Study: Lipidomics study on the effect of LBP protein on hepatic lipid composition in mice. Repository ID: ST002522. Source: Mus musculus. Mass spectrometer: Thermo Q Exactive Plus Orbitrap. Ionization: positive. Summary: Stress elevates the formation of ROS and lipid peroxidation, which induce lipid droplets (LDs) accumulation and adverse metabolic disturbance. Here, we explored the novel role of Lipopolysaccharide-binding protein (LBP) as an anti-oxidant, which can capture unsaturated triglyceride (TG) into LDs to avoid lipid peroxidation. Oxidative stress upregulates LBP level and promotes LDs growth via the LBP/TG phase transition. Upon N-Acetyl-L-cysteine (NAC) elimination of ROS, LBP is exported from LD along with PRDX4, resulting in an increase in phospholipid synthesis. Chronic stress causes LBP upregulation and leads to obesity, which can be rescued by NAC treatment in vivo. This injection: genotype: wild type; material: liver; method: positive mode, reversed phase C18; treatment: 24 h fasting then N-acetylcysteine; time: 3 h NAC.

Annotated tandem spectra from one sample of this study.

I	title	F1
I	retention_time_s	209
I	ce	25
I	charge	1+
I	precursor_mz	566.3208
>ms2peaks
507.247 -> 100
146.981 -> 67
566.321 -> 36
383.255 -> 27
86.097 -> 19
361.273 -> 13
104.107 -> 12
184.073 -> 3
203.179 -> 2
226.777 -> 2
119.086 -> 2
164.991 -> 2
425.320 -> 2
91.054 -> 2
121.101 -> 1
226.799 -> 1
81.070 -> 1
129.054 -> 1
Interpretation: Likely formula C28H50NO7P ([M+Na]+, ion C28H50NNaO7P+). Likely class: Glycerophospholipids. (p = 0.93).
Annotated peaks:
- 86.097 = C5H12N+
- 104.107 = C5H14NO+
- 146.981 = C2H5NaO4P+
- 361.273 = C21H38NaO3+
- 507.247 = C25H41NaO7P+ loss of C3H9N
- 566.321 = C28H50NNaO7P+ (precursor)

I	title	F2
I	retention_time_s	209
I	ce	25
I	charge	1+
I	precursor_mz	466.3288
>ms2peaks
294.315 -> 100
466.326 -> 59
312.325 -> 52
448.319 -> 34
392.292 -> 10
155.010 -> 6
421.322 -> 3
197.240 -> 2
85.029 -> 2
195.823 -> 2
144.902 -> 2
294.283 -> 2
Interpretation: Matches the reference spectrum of LPE O-18:1: C23H48NO6P, ion [M+H]+. Belongs to ether lysophosphatidylethanolamine.
Annotated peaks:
- 155.010 = C3H8O5P+
- 294.315 = C20H40N+
- 392.292 = C20H43NO4P+ loss of C3H6O2
- 466.326 = C23H49NO6P+ (precursor)

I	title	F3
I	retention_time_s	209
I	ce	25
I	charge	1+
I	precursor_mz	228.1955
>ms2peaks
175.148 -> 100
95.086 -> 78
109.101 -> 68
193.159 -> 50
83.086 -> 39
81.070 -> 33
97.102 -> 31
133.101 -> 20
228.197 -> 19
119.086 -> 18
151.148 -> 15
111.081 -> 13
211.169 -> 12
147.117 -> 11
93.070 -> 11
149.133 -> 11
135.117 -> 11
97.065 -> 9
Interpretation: Ion formula C13H26NO2+; adduct and structure open. Likely class: Fatty Acyls. (p = 1.00).
Annotated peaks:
- 81.070 = C6H9+
- 83.086 = C6H11+
- 93.070 = C7H9+
- 95.086 = C7H11+
- 97.065 = C6H9O+
- 97.102 = C7H13+
- 109.101 = C8H13+
- 111.081 = C7H11O+
- 119.086 = C9H11+
- 133.101 = C10H13+ loss of C3H13NO2
- 135.117 = C10H15+ loss of C3H11NO2
- 147.117 = C11H15+ loss of C2H11NO2
- 149.133 = C11H17+ loss of C2H9NO2
- 151.148 = C11H19+ loss of C2H7NO2
- 175.148 = C13H19+ loss of 2 H2O + NH3
- 193.159 = C13H21O+ loss of H2O + NH3
- 211.169 = C13H23O2+ loss of NH3
- 228.197 = C13H26NO2+ (precursor)

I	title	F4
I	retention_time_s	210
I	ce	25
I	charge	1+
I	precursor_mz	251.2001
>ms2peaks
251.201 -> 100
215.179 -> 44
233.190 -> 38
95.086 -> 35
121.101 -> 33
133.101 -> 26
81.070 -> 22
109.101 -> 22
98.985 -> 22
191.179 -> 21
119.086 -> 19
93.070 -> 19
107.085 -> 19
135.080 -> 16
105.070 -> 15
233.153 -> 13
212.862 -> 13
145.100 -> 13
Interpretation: Ion formula C16H27O2+; adduct and structure open. (p = 1.00).
Annotated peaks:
- 81.070 = C6H9+
- 93.070 = C7H9+
- 95.086 = C7H11+
- 105.070 = C8H9+
- 107.085 = C8H11+
- 109.101 = C8H13+
- 119.086 = C9H11+
- 121.101 = C9H13+
- 133.101 = C10H13+
- 135.080 = C9H11O+
- 215.179 = C16H23+ loss of 2 H2O
- 233.190 = C16H25O+ loss of H2O
- 251.201 = C16H27O2+ (precursor)

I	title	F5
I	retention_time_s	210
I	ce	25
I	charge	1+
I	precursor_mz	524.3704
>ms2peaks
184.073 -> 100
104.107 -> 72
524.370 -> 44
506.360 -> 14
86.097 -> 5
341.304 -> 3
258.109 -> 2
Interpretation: Lipid: LPC 18:0 (C26H54NO7P, [M+H]+).
Annotated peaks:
- 86.097 = C5H12N+
- 104.107 = C5H14NO+
- 184.073 = C5H15NO4P+
- 506.360 = C26H53NO6P+ loss of H2O
- 524.370 = C26H55NO7P+ (precursor)

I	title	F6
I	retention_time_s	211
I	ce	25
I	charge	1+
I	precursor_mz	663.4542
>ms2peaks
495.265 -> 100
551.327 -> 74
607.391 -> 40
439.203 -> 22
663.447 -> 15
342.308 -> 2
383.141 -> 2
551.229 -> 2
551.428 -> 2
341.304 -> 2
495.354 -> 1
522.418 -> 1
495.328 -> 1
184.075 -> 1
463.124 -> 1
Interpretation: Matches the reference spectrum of Tris(2,4-di-tert-butylphenyl)phosphate. Formula C42H63O4P, ion [M+H]+, structure CC(C)(C)c1ccc(OP(=O)(Oc2ccc(C(C)(C)C)cc2C(C)(C)C)Oc2ccc(C(C)(C)C)cc2C(C)(C)C)c(C(C)(C)C)c1. Belongs to Organic phosphoric acids and derivatives.
Annotated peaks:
- 383.141 = C22H24O4P+
- 439.203 = C26H32O4P+
- 495.265 = C30H40O4P+
- 551.327 = C34H48O4P+
- 607.391 = C38H56O4P+ loss of C4H8
- 663.447 = C42H64O4P+ (precursor)

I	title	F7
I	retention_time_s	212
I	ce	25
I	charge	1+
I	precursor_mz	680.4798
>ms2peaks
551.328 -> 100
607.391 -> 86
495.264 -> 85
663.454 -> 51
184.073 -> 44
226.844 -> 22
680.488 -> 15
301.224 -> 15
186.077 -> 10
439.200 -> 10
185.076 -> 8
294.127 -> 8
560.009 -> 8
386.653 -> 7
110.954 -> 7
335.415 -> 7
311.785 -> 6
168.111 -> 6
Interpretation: Ion formula C42H67NO4P+; adduct and structure open. Likely class: Organic phosphoric acids and derivatives. (p = 0.91).
Annotated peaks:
- 184.073 = C5H15NO4P+
- 294.127 = C15H21NO3P+
- 551.328 = C34H48O4P+
- 607.391 = C38H56O4P+ loss of C4H11N
- 663.454 = C42H64O4P+ loss of NH3
- 680.488 = C42H67NO4P+ (precursor)

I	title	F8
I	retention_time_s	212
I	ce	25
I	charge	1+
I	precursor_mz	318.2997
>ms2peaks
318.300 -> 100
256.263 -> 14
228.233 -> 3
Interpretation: Ion formula C18H40NO3+; adduct and structure open. (p = 1.00).
Annotated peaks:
- 228.233 = C14H30NO+ loss of C4H10O2
- 256.263 = C16H34NO+ loss of C2H6O2
- 318.300 = C18H40NO3+ (precursor)

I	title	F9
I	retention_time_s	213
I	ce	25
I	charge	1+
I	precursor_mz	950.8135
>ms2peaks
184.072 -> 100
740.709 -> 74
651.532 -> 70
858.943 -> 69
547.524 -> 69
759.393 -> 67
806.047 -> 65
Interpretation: No confident match or formula.

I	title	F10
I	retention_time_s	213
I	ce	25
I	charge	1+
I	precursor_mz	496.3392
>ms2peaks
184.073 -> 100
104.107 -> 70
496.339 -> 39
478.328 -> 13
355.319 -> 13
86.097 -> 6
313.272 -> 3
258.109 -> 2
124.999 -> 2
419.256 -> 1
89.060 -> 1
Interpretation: Ion formula C24H51NO7P+; adduct and structure open. Likely class: Glycerophospholipids. (p = 0.99).
Annotated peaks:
- 86.097 = C5H12N+
- 104.107 = C5H14NO+
- 184.073 = C5H15NO4P+
- 478.328 = C24H49NO6P+ loss of H2O
- 496.339 = C24H51NO7P+ (precursor)

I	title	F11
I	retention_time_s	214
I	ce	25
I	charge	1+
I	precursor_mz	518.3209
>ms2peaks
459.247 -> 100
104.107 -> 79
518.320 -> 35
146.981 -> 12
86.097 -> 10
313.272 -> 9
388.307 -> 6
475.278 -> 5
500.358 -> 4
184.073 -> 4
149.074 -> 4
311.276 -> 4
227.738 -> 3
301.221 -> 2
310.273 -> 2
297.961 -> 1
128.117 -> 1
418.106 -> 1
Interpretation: C24H50NO7P, seen as [M+Na]+: LPC 16:0. (lysophosphatidylcholine).
Annotated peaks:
- 86.097 = C5H12N+
- 104.107 = C5H14NO+
- 146.981 = C2H5NaO4P+
- 459.247 = C21H41NaO7P+ loss of C3H9N
- 518.320 = C24H50NNaO7P+ (precursor)

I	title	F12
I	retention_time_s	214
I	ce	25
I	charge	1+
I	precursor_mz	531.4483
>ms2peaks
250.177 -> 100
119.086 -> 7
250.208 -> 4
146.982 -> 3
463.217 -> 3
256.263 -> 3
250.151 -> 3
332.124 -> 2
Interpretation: No confident match or formula.

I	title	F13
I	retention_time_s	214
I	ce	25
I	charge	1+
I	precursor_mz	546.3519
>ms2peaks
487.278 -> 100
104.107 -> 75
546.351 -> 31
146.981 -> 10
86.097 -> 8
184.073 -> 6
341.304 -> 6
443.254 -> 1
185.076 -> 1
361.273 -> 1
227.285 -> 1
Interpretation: Lipid LPC 18:0 (C26H54NO7P, [M+Na]+), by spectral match. Class: lysophosphatidylcholine.
Annotated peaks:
- 104.107 = C5H14NO+
- 146.981 = C2H5NaO4P+
- 443.254 = C21H41NaO6P+
- 546.351 = C26H54NNaO7P+ (precursor)

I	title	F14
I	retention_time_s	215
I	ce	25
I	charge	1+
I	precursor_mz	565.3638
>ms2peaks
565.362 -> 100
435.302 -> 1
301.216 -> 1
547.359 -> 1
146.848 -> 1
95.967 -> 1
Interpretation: No annotation.

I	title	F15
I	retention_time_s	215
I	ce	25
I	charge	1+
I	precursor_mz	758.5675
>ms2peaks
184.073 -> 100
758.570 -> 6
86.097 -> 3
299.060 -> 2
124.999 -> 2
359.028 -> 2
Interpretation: Level 3: PC 34:2 | C42H80NO8P | [M+H]+.
Annotated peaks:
- 184.073 = C5H15NO4P+
- 758.570 = C42H81NO8P+ (precursor)

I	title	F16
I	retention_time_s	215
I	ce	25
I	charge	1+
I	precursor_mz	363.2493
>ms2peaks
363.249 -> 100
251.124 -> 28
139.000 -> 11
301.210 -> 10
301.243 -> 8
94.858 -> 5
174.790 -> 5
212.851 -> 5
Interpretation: Unknown.

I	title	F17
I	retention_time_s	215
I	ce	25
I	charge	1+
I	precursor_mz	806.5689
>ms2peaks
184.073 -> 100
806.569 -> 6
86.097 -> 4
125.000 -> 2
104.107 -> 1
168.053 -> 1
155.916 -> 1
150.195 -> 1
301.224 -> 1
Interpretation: PC 38:6, C46H80NO8P, [M+H]+; phosphatidylcholine by its class-specific fragments.
Annotated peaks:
- 86.097 = C5H12N+
- 184.073 = C5H15NO4P+
- 806.569 = C46H81NO8P+ (precursor)

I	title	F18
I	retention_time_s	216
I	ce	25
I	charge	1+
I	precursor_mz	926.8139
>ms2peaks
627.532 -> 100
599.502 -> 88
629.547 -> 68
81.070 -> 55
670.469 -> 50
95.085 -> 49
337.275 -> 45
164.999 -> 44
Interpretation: triacylglycerol; TG 56:5; C59H104O6; [M+NH4]+. Only the total of carbons and double bonds is known.
Annotated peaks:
- 81.070 = C6H9+
- 95.085 = C7H11+
- 337.275 = C21H37O3+
- 599.502 = C39H67O4+

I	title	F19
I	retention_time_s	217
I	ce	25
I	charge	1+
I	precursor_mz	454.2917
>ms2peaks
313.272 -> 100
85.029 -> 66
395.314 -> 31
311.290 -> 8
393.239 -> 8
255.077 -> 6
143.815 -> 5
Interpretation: Lipid: LPE 16:0 (C21H44NO7P, [M+H]+). The spectrum gives chain length, not branching or attachment site.
Annotated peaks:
- 85.029 = C4H5O2+

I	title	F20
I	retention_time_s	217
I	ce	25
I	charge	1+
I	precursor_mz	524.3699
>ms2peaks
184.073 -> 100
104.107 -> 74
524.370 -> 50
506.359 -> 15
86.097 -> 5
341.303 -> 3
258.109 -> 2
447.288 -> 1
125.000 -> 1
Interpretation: lysophosphatidylcholine; LPC 18:0; C26H54NO7P; [M+H]+. Branching and the place of the chain on the backbone are not determined.
Annotated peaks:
- 86.097 = C5H12N+
- 104.107 = C5H14NO+
- 184.073 = C5H15NO4P+
- 506.359 = C26H53NO6P+ loss of H2O
- 524.370 = C26H55NO7P+ (precursor)

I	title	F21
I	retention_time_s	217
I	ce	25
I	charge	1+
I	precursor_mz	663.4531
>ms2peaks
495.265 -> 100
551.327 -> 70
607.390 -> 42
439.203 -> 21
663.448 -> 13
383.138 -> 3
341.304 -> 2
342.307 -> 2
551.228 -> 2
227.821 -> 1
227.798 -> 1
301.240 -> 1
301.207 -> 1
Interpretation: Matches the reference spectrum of Tris(2,4-di-tert-butylphenyl)phosphate. Formula C42H63O4P, ion [M+H]+, structure CC(C)(C)c1ccc(OP(=O)(Oc2ccc(C(C)(C)C)cc2C(C)(C)C)Oc2ccc(C(C)(C)C)cc2C(C)(C)C)c(C(C)(C)C)c1. Compound class: Organic phosphoric acids and derivatives.
Annotated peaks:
- 439.203 = C26H32O4P+
- 495.265 = C30H40O4P+
- 551.327 = C34H48O4P+
- 607.390 = C38H56O4P+ loss of C4H8
- 663.448 = C42H64O4P+ (precursor)

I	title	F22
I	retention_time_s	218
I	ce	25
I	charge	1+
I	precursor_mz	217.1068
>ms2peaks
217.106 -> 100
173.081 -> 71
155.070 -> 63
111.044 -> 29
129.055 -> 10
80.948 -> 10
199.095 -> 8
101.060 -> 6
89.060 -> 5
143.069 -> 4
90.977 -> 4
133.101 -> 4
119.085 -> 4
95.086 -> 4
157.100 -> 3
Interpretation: No confident match or formula.

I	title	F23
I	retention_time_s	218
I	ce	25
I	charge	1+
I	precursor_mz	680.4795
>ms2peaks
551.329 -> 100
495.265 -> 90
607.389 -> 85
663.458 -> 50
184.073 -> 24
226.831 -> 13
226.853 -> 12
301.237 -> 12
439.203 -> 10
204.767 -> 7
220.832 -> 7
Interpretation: Ion formula C42H67NO4P+; adduct and structure open. Likely class: Organic phosphoric acids and derivatives. (p = 0.91).
Annotated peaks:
- 184.073 = C5H15NO4P+
- 439.203 = C26H32O4P+
- 495.265 = C30H40O4P+
- 551.329 = C34H48O4P+
- 663.458 = C42H64O4P+ loss of NH3

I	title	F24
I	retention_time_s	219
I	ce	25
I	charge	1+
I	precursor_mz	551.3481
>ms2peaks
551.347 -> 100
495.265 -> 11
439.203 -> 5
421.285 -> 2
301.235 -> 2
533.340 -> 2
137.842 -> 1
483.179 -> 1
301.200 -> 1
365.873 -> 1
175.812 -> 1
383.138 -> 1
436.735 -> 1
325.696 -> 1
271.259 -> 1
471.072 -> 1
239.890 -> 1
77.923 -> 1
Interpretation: Unknown.

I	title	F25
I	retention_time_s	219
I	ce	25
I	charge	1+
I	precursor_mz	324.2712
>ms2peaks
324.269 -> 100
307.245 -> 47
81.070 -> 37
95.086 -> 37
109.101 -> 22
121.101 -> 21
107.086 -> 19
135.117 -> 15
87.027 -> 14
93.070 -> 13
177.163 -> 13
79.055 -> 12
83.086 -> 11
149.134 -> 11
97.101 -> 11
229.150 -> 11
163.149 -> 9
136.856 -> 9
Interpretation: No confident match or formula.

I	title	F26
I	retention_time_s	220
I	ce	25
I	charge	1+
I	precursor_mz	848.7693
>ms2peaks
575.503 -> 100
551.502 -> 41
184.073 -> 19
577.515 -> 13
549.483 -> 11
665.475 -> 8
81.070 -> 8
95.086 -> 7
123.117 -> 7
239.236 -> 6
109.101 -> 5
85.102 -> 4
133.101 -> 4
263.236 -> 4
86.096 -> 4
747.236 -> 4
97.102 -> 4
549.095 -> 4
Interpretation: triacylglycerol; TG 50:2; C53H98O6; [M+NH4]+.
Annotated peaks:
- 81.070 = C6H9+
- 85.102 = C6H13+
- 95.086 = C7H11+
- 109.101 = C8H13+
- 123.117 = C9H15+
- 133.101 = C10H13+
- 263.236 = C18H31O+
- 575.503 = C37H67O4+

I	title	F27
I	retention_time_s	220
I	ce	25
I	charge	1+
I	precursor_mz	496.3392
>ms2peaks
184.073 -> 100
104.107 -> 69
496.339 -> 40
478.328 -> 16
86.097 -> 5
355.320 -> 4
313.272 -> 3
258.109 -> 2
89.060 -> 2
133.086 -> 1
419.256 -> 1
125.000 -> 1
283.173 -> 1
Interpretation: Lipid: LPC 16:0 (C24H50NO7P, [M+H]+). The spectrum gives chain length, not branching or attachment site.
Annotated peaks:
- 86.097 = C5H12N+
- 104.107 = C5H14NO+
- 184.073 = C5H15NO4P+
- 355.320 = C22H43O3+
- 478.328 = C24H49NO6P+ loss of H2O
- 496.339 = C24H51NO7P+ (precursor)

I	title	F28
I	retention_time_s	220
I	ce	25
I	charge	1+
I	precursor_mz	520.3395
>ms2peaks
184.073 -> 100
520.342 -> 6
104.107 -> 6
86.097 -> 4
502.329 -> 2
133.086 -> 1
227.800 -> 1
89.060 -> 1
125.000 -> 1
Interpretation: LPC 18:2, C26H50NO7P, [M+H]+; lysophosphatidylcholine by its class-specific fragments. Double-bond position and branching are not determined.
Annotated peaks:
- 104.107 = C5H14NO+
- 184.073 = C5H15NO4P+
- 520.342 = C26H51NO7P+ (precursor)

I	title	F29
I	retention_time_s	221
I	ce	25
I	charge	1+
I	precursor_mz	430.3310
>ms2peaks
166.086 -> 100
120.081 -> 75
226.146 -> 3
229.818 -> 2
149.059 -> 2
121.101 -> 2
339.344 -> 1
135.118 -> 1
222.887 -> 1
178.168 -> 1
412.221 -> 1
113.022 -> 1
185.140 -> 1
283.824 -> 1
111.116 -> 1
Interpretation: Likely formula C27H43NO3 ([M+H]+, ion C27H44NO3+). Likely class: Carboxylic acids and derivatives. (p = 0.97).
Annotated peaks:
- 120.081 = C8H10N+
- 166.086 = C9H12NO2+
